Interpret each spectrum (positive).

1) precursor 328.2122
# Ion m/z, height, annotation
84.0809, 30, C5H10N+
86.0965, 29, C5H12N+
95.0491, 4, C6H7O+
95.0855, 8, C7H11+
112.1120, 6, C7H14N+
140.1069, 4, C8H14NO+
153.1273, 13, C10H17O+
158.1175, 14, C8H16NO2+
170.1537, 4, C10H20NO+
182.1538, 8, C11H20NO+
184.1330, 8, C10H18NO2+
207.1375, 5, C13H19O2+
225.1485, 17, C13H21O3+
242.1749, 4, C13H24NO3+
252.1957, 38, C15H26NO2+
268.1905, 25, C15H26NO3+
268.2266, 9, 
270.2062, 68, C15H28NO3+
292.2265, 8, 
310.2011, 5, C17H28NO4+
310.2374, 19, 
328.2116, 100, C17H30NO5+ precursor
Interpretation: Best ion formula, uncertain: C17H30NO5+. Observed at 193 s.

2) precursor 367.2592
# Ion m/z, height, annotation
70.0654, 4, C4H8N+
72.0809, 2, C4H10N+
81.0700, 2, C6H9+
82.0652, 3, C5H8N+
84.0809, 26, C5H10N+
86.0966, 4, C5H12N+
95.0855, 2, C7H11+
96.0808, 2, C6H10N+
110.0713, 2, 
120.0807, 2, C8H10N+
128.0705, 8, C6H10NO2+
129.1022, 2, C6H13N2O+
130.0862, 4, C6H12NO2+
220.1693, 2, C14H22NO+
222.1853, 5, C14H24NO+
238.1802, 14, C14H24NO2+
240.1956, 12, C14H26NO2+
304.2271, 2, C19H30NO2+
322.1992, 5, 
322.2369, 35, C19H32NO3+
349.2142, 2, 
367.2597, 100, C20H35N2O4+ precursor
Interpretation: Composition C20H35N2O4+; not identified further. Observed at 192 s.

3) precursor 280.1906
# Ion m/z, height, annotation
84.0809, 4, 
93.0699, 4, C7H9+
100.1121, 12, C6H14N+
121.0648, 100, C8H9O+
160.1332, 17, C8H18NO2+
220.1696, 27, C14H22NO+
280.1905, 43, C16H26NO3+ precursor
Interpretation: Likely formula C16H25NO3 ([M+H]+, ion C16H26NO3+). Class: Phenols. Observed at 198 s.

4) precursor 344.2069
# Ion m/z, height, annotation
67.0545, 6, C5H7+
81.0699, 4, C6H9+
82.0652, 4, C5H8N+
84.0808, 15, C5H10N+
85.0648, 9, C5H9O+
100.0756, 32, C5H10NO+
110.0963, 11, C7H12N+
144.1015, 4, C7H14NO2+
149.0958, 4, C10H13O+
154.0860, 4, C8H12NO2+
155.0942, 6, 
156.1018, 6, C8H14NO2+
158.1174, 5, C8H16NO2+
163.1115, 6, C11H15O+
172.0967, 4, C8H14NO3+
172.1328, 4, C9H18NO2+
184.0966, 27, C9H14NO3+
266.1748, 11, C15H24NO3+
268.1906, 8, C15H26NO3+
284.1855, 10, C15H26NO4+
326.1958, 11, C17H28NO5+
344.2065, 100, C17H30NO6+ precursor
Interpretation: Best ion formula, uncertain: C17H30NO6+. Observed at 200 s.

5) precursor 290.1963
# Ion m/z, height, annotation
70.0653, 4, C4H8N+
81.0700, 3, 
84.0808, 6, C5H10N+
88.0393, 10, C3H6NO2+
121.1012, 4, 
138.1277, 3, 
163.1119, 3, 
166.1225, 11, 
182.1538, 15, C11H20NO+
184.1331, 100, C10H18NO2+
191.1065, 5, C12H15O2+
208.1331, 15, C12H18NO2+
212.1643, 8, C12H22NO2+
226.1438, 3, 
228.1958, 6, C13H26NO2+
230.1749, 9, C12H24NO3+
244.1545, 4, C12H22NO4+
254.1750, 8, C14H24NO3+
290.1952, 31, C14H28NO5+ precursor
Interpretation: Likely formula C14H27NO5 ([M+H]+, ion C14H28NO5+). Observed at 200 s.

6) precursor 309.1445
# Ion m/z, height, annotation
67.0545, 2, C5H7+
70.0653, 3, C4H8N+
71.0858, 22, C5H11+
72.0810, 2, C4H10N+
81.0700, 7, C6H9+
84.0809, 11, C5H10N+
86.0965, 2, C5H12N+
95.0489, 2, C6H7O+
95.0854, 2, C7H11+
99.0804, 11, C6H11O+
107.0854, 2, C8H11+
109.0647, 4, C7H9O+
110.0712, 2, 
121.0395, 2, C6H5N2O+
121.0649, 2, C8H9O+
129.1020, 3, C6H13N2O+
137.0456, 2, 
139.0501, 24, C6H7N2O2+
264.1569, 8, 
291.1346, 8, C15H19N2O4+
291.2066, 9, 
309.1442, 100, C15H21N2O5+ precursor
Interpretation: Likely formula C15H20N2O5 ([M+H]+, ion C15H21N2O5+). Observed at 189 s.

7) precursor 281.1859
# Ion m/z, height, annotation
55.0547, 6, C4H7+
83.0856, 4, 
84.0809, 17, C5H10N+
95.0604, 3, 
97.1011, 5, C7H13+
121.0396, 15, C6H5N2O+
139.0501, 100, C6H7N2O2+
217.1698, 13, C14H21N2+
235.1805, 11, C14H23N2O+
281.1852, 10, C15H25N2O3+ precursor
Interpretation: Composition C15H25N2O3+; not identified further. Observed at 194 s.

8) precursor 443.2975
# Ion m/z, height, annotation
60.0560, 3, 
70.0654, 24, C4H8N+
84.0809, 4, C5H10N+
86.0965, 28, C5H12N+
112.0868, 14, C5H10N3+
114.1023, 3, C5H12N3+
115.0866, 13, C5H11N2O+
116.0704, 5, C5H10NO2+
128.1069, 36, C7H14NO+
156.1018, 20, C8H14NO2+
158.0923, 14, C6H12N3O2+
175.1189, 25, C6H15N4O2+
228.1715, 4, C11H22N3O2+
229.1543, 2, 
271.1762, 20, C12H23N4O3+
312.2021, 8, C14H26N5O3+
330.2133, 62, C14H28N5O4+
425.2852, 3, 
443.2975, 100, C20H39N6O5+ precursor
Interpretation: Likely formula C20H38N6O5 ([M+H]+, ion C20H39N6O5+). Observed at 200 s.

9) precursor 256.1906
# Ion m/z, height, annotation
55.0547, 1, 
56.0499, 1, 
67.0546, 1, 
83.0491, 1, 
84.0809, 21, C5H10N+
85.0649, 1, C5H9O+
86.0964, 1, 
95.0854, 2, C7H11+
109.1012, 1, 
118.0861, 1, 
154.0860, 1, 
196.1695, 21, C12H22NO+
238.1804, 2, C14H24NO2+
256.1907, 100, C14H26NO3+ precursor
Interpretation: Composition C14H26NO3+; not identified further. Observed at 209 s.

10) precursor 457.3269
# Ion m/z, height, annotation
71.0858, 6, C5H11+
84.0808, 61, C5H10N+
86.0964, 8, C5H12N+
99.0804, 9, C6H11O+
109.1012, 8, C8H13+
125.0960, 7, C8H13O+
128.0705, 16, C6H10NO2+
129.1018, 8, C6H13N2O+
130.0862, 40, C6H12NO2+
139.1116, 18, C9H15O+
147.1126, 28, C6H15N2O2+
151.1114, 11, C10H15O+
155.1065, 12, C9H15O2+
163.1115, 6, C11H15O+
165.1274, 11, C11H17O+
173.1170, 11, C9H17O3+
211.1328, 10, C12H19O3+
271.2013, 9, C14H27N2O3+
275.2005, 21, 
293.2108, 100, C18H29O3+
311.2213, 33, C18H31O4+
457.3285, 16, C24H45N2O6+ precursor
Interpretation: Best ion formula, uncertain: C24H45N2O6+. This ion alone may not settle the call. Observed at 206 s.

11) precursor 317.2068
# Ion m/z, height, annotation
55.0547, 11, C4H7+
56.0500, 14, C3H6N+
67.0545, 4, C5H7+
70.0654, 23, C4H8N+
82.0652, 72, C5H8N+
84.0808, 100, C5H10N+
86.0965, 21, C5H12N+
87.0996, 8, 
99.0915, 8, C5H11N2+
100.0756, 24, C5H10NO+
107.0854, 4, C8H11+
112.0753, 5, C6H10NO+
116.0706, 5, C5H10NO2+
128.0705, 97, C6H10NO2+
129.1021, 6, C6H13N2O+
130.0861, 20, C6H12NO2+
135.0804, 4, C9H11O+
253.1921, 7, 
254.1752, 4, C14H24NO3+
271.2094, 20, 
299.1986, 4, 
317.2112, 28, 
Interpretation: Best ion formula, uncertain: C15H29N2O5+. Observed at 184 s.
Ranked candidates for C15H28N2O5 [M+H]+: 0.32 9-[[(5S)-5-amino-5-carboxypentyl]amino]-9-oxononanoic acid, NC(CCCCNC(=O)CCCCCCCC(=O)O)C(=O)O | 0.68 not listed

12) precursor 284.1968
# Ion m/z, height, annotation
67.0545, 3, C5H7+
69.0702, 5, C5H9+
70.0654, 3, C4H8N+
71.0858, 3, C5H11+
84.0809, 19, C5H10N+
85.0842, 3, 
86.0964, 4, C5H12N+
93.0699, 3, C7H9+
104.0705, 13, C4H10NO2+
110.0712, 9, C5H8N3+
114.0662, 37, C4H8N3O+
129.1025, 3, C6H13N2O+
139.1116, 14, C9H15O+
146.0923, 31, C5H12N3O2+
156.0764, 5, C6H10N3O2+
171.1382, 5, C10H19O2+
206.1654, 12, C12H20N3+
224.1754, 3, C12H22N3O+
234.1597, 14, C13H20N3O+
252.1705, 51, C13H22N3O2+
266.1896, 8, 
284.1969, 100, C14H26N3O3+ precursor
Interpretation: Likely formula C14H25N3O3 ([M+H]+, ion C14H26N3O3+). Observed at 193 s.

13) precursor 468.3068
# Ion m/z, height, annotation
84.0809, 7, C5H10N+
95.0604, 4, C5H7N2+
110.0712, 83, C5H8N3+
156.0768, 100, C6H10N3O2+
278.1860, 4, 
305.2218, 3, 
323.2324, 5, C18H31N2O3+
450.2957, 4, 
468.3062, 16, C24H42N3O6+ precursor
Interpretation: Likely formula C24H41N3O6 ([M+H]+, ion C24H42N3O6+). Class: Carboxylic acids and derivatives. Observed at 205 s.

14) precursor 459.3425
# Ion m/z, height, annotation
84.0809, 89, C5H10N+
101.1073, 5, C5H13N2+
129.1022, 100, C6H13N2O+
130.0862, 28, C6H12NO2+
147.1127, 18, C6H15N2O2+
277.2165, 4, 
423.3222, 4, C24H43N2O4+
Interpretation: Likely formula C24H46N2O6 ([M+H]+, ion C24H47N2O6+). Class: Carboxylic acids and derivatives. Observed at 206 s.

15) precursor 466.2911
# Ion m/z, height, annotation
55.0546, 3, 
67.0545, 3, 
70.0654, 3, C4H8N+
81.0699, 2, 
83.0604, 4, C4H7N2+
83.0856, 5, C6H11+
84.0809, 5, C5H10N+
86.0964, 4, C5H12N+
95.0603, 8, C5H7N2+
95.0853, 2, 
97.1014, 4, C7H13+
107.0856, 3, 
110.0712, 77, C5H8N3+
112.0868, 4, C5H10N3+
125.0962, 8, C8H13O+
156.0768, 68, C6H10N3O2+
293.2116, 7, C18H29O3+
420.2853, 7, C23H38N3O4+
466.2905, 100, C24H40N3O6+ precursor
Interpretation: Best ion formula, uncertain: C24H40N3O6+. Observed at 208 s.

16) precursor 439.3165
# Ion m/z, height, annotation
55.0547, 4, C4H7+
67.0545, 3, C5H7+
82.0651, 4, C5H8N+
83.0856, 13, C6H11+
84.0808, 35, C5H10N+
86.0965, 21, C5H12N+
97.1011, 5, C7H13+
111.0804, 7, C7H11O+
125.0961, 6, C8H13O+
128.0705, 9, C6H10NO2+
130.0862, 9, C6H12NO2+
175.0964, 8, C8H15O4+
189.1117, 4, C9H17O4+
292.2268, 15, C18H30NO2+
294.2423, 6, C18H32NO2+
310.2373, 22, C18H32NO3+
312.2538, 6, C18H34NO3+
376.2849, 3, C23H38NO3+
394.2950, 27, C23H40NO4+
395.3278, 10, C23H43N2O3+
421.3071, 5, C24H41N2O4+
439.3169, 100, C24H43N2O5+ precursor
Interpretation: Best ion formula, uncertain: C24H43N2O5+. Observed at 204 s.

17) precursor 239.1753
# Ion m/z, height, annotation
84.0806, 3, C5H10N+
95.0605, 2, C5H7N2+
137.1073, 12, C8H13N2+
139.1233, 3, C8H15N2+
179.1540, 14, C11H19N2+
193.1699, 13, C12H21N2+
221.1648, 47, C13H21N2O+
239.1752, 100, C13H23N2O2+ precursor
Interpretation: Likely formula C13H22N2O2 ([M+H]+, ion C13H23N2O2+). Observed at 188 s.
Ranked candidates for C13H22N2O2 [M+H]+: 0.46 10-(1H-imidazol-5-yl)decanoic acid, O=C(O)CCCCCCCCCc1cnc[nH]1 | 0.54 not listed

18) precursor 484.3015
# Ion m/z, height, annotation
71.0858, 2, C5H11+
81.0700, 2, C6H9+
83.0604, 3, C4H7N2+
83.0855, 2, 
95.0603, 7, C5H7N2+
97.1010, 2, 
99.0804, 2, 
110.0712, 51, C5H8N3+
112.0869, 6, C5H10N3+
113.0709, 2, 
125.0963, 2, 
139.1120, 2, 
156.0767, 29, C6H10N3O2+
193.1223, 2, 
420.2857, 2, 
438.2960, 18, C23H40N3O5+
440.3120, 2, 
466.2910, 4, C24H40N3O6+
484.3015, 100, C24H42N3O7+ precursor
Interpretation: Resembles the [M+H]+ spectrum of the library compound (CCCCCCCCCCCC(=O)NC(Cc1c[nH]cn1)C(=O)O, m/z 338.2438); the precursor differs by +C6H10O4. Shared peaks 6, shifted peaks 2. Ion C24H42N3O7+, neutral C24H41N3O7. The scaffold is a hypothesis. Observed at 210 s.

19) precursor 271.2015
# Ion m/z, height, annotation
71.0857, 10, C5H11+
84.0808, 100, C5H10N+
86.0964, 14, C5H12N+
99.0804, 7, C6H11O+
110.0963, 18, C7H12N+
112.1120, 63, C7H14N+
114.0661, 8, 
127.1228, 3, 
128.1069, 4, 
129.1384, 4, C7H17N2+
130.0861, 9, C6H12NO2+
155.1178, 4, 
156.1018, 24, C8H14NO2+
173.1284, 24, C8H17N2O2+
182.1538, 11, C11H20NO+
184.1694, 4, 
225.1961, 4, 
227.2117, 14, C13H27N2O+
271.2015, 66, C14H27N2O3+ precursor
Interpretation: Likely formula C14H26N2O3 ([M+H]+, ion C14H27N2O3+). Class: Carboxylic acids and derivatives. Observed at 188 s.

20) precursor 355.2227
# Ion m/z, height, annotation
67.0545, 5, C5H7+
70.0654, 5, C4H8N+
72.0810, 6, C4H10N+
81.0700, 3, 
82.0652, 54, C5H8N+
84.0445, 3, 
84.0808, 100, C5H10N+
86.0965, 9, C5H12N+
98.0599, 8, C5H8NO+
107.0491, 3, 
110.0711, 9, 
129.1018, 9, C6H13N2O+
130.0862, 21, C6H12NO2+
156.0770, 5, 
208.1333, 7, C12H18NO2+
210.1491, 4, C12H20NO2+
274.1784, 6, 
291.2065, 24, C17H27N2O2+
309.2172, 26, C17H29N2O3+
319.2026, 3, 
337.2123, 10, C18H29N2O4+
355.2230, 70, C18H31N2O5+ precursor
Interpretation: Best formula C18H30N2O5 as [M+H]+; not identified further. Observed at 205 s.

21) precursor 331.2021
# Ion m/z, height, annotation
70.0654, 1, 
72.0447, 2, C3H6NO+
84.0808, 9, C5H10N+
85.0397, 2, 
86.0965, 2, 
109.1010, 2, 
129.1018, 2, C6H13N2O+
130.0865, 3, C6H12NO2+
132.0444, 2, C8H6NO+
132.0807, 5, C9H10N+
154.1225, 4, C9H16NO+
158.0593, 2, 
160.0756, 47, C10H10NO+
168.1380, 2, 
187.0864, 6, C11H11N2O+
189.1020, 3, C11H13N2O+
203.0810, 2, 
215.1172, 2, C13H15N2O+
217.0972, 9, C12H13N2O2+
295.1785, 2, 
313.1901, 12, C19H25N2O2+
331.2011, 100, C19H27N2O3+ precursor
Interpretation: Best ion formula, uncertain: C19H27N2O3+. Observed at 184 s.

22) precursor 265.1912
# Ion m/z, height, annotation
84.0809, 1, C5H10N+
93.0700, 1, C7H9+
121.0647, 9, C8H9O+
135.0915, 1, C8H11N2+
136.0990, 1, 
145.0759, 9, C9H9N2+
247.1804, 15, C15H23N2O+
265.1909, 100, C15H25N2O2+ precursor
Interpretation: Composition C15H25N2O2+; not identified further. Observed at 184 s.

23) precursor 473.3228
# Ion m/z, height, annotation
67.0544, 4, 
70.0653, 6, C4H8N+
71.0858, 4, 
84.0808, 100, C5H10N+
86.0965, 12, C5H12N+
98.0964, 4, 
99.0804, 4, C6H11O+
128.0705, 18, C6H10NO2+
129.1020, 14, C6H13N2O+
130.0862, 55, C6H12NO2+
143.1179, 4, 
147.1126, 14, C6H15N2O2+
245.1876, 4, 
259.2016, 5, C13H27N2O3+
273.1851, 5, 
291.1948, 12, 
309.2058, 6, C18H29O4+
317.2061, 5, C15H29N2O5+
383.2539, 5, C20H35N2O5+
455.3108, 9, C24H43N2O6+
456.2953, 4, 
473.3221, 35, C24H45N2O7+ precursor
Interpretation: Level 4: C24H44N2O7 | [M+H]+. Observed at 209 s.

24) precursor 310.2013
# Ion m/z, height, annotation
93.0698, 4, C7H9+
112.1120, 3, 
121.0647, 100, C8H9O+
130.1225, 4, C7H16NO+
172.1330, 10, C9H18NO2+
190.1435, 13, C9H20NO3+
208.0967, 3, 
232.1694, 4, 
250.1800, 10, C15H24NO2+
292.1910, 5, C17H26NO3+
310.2012, 33, C17H28NO4+ precursor
Interpretation: Likely formula C17H27NO4 ([M+H]+, ion C17H28NO4+). Observed at 190 s.

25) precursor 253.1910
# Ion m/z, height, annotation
55.0547, 1, 
61.0401, 2, 
67.0546, 5, C5H7+
69.0701, 1, 
81.0700, 3, C6H9+
84.0809, 5, C5H10N+
95.0853, 2, C7H11+
109.0758, 1, 
109.1012, 4, C8H13+
110.0712, 1, 
124.1119, 2, C8H14N+
139.1230, 4, C8H15N2+
151.1229, 31, C9H15N2+
153.1389, 3, C9H17N2+
165.1386, 9, C10H17N2+
207.1494, 2, C12H19N2O+
207.1855, 33, C13H23N2+
221.1730, 1, 
230.0780, 1, 
235.1818, 4, 
236.1647, 1, 
253.1910, 100, C14H25N2O2+ precursor
Interpretation: Composition C14H25N2O2+; not identified further. Observed at 208 s.

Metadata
Source given for the study: environmental samples
Instrument: Q Exactive
Study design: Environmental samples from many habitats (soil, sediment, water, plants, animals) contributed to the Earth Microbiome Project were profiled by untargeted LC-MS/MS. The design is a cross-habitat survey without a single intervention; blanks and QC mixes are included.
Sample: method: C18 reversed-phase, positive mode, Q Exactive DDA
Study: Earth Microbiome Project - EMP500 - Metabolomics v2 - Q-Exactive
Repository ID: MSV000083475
